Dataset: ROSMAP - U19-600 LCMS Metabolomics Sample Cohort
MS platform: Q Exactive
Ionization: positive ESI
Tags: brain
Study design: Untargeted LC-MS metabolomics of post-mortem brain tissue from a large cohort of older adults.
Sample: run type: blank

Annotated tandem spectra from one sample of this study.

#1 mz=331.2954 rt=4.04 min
strong (>30%): 57.071 [C4H9+] 67.055 [C5H7+] 71.086 [C5H11+] 81.071 [C6H9+] 93.070 [C7H9+] 95.086 [C7H11+] 109.102 [C8H13+] 121.101 [C9H13+] 123.117 [C9H15+] 135.117 [C10H15+] 172.133 [C9H18NO2+] 173.117 [C9H17O3+] 186.149 [C10H20NO2+] 187.133 [C10H19O3+] 203.107 261.221 268.227 [C16H30NO2+ (C2H9NO lost)] 279.232 296.258 [C18H34NO2+ (H2O + NH3 lost)]
medium (5-30%): 69.071 [C5H9+] 83.086 [C6H11+] 85.065 [C5H9O+] 107.086 [C8H11+] 119.086 [C9H11+] 125.096 [C8H13O+] 127.112 [C8H15O+] 133.101 [C10H13+] 137.096 [C9H13O+] 139.112 [C9H15O+] 141.127 [C9H17O+] 149.132 [C11H17+] 155.107 [C9H15O2+] 155.143 [C10H19O+] 169.122 [C10H17O2+] 243.211 251.201
Identity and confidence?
The ion is C18H39N2O3+. Another ion of the same compound would help confirm this.

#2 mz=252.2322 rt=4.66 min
strong (>30%): 57.071 [C4H9+] 67.055 [C5H7+] 69.071 [C5H9+] 71.086 [C5H11+] 81.070 [C6H9+] 83.086 [C6H11+] 95.086 [C7H11+] 109.102 [C8H13+] 123.117 [C9H15+] 217.195 [C16H25+ (H2O + NH3 lost)] 235.206 [C16H27O+ (NH3 lost)]
medium (5-30%): 55.055 [C4H7+] 80.948 85.102 [C6H13+] 86.061 [C4H8NO+] 90.977 91.055 [C7H7+] 93.070 [C7H9+] 97.102 [C7H13+] 100.076 [C5H10NO+] 107.086 [C8H11+] 114.092 [C6H12NO+] 119.086 [C9H11+] 121.101 [C9H13+] 123.081 [C8H11O+] 133.101 [C10H13+] 135.117 [C10H15+] 137.133 [C10H17+] 147.117 149.132 [C11H17+] 151.148 [C11H19+] 175.149 [C13H19+ (C3H11NO lost)] 191.179 [C14H23+ (C2H7NO lost)] 197.117 212.237 252.233 [C16H30NO+ (precursor)]
Best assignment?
The ion is C16H30NO+. Likely class: Fatty Acyls.

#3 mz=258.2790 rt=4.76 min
strong (>30%): 258.279 [C16H36NO+ (precursor)]
medium (5-30%): 62.061 [C2H8NO+]
weak (<5%): 55.911 57.071 [C4H9+] 57.893 80.949 80.991 81.071 [C6H9+] 83.086 [C6H11+] 89.027 121.954 159.005
What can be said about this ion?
The ion is C16H36NO+.

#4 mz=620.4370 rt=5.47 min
strong (>30%): 57.071 [C4H9+] 89.060 [C4H9O2+] 133.086 [C6H13O3+]
medium (5-30%): 69.915 87.045 [C4H7O2+] 90.930 91.887 121.065 [C8H9O+] 131.070 [C6H11O3+] 134.090 147.081 [C10H11O+] 149.096 [C10H13O+] 160.147 165.091 [C10H13O2+] 177.112 [C8H17O4+] 233.190 [C16H25O+] 277.217 [C18H29O2+] 377.890 408.296 437.105 549.076
weak (<5%): 142.116
Identity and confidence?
Level 3: related to the [M+NH4]+ ion of Nonoxynol-9, CCCCCCCCCc1ccc(OCCOCCOCCOCCOCCOCCOCCOCCOCCO)cc1, with -CH2 (-14.0157 Da). 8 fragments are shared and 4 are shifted. That gives C32H58O10 ([M+NH4]+). The formula is firmer than the structure.
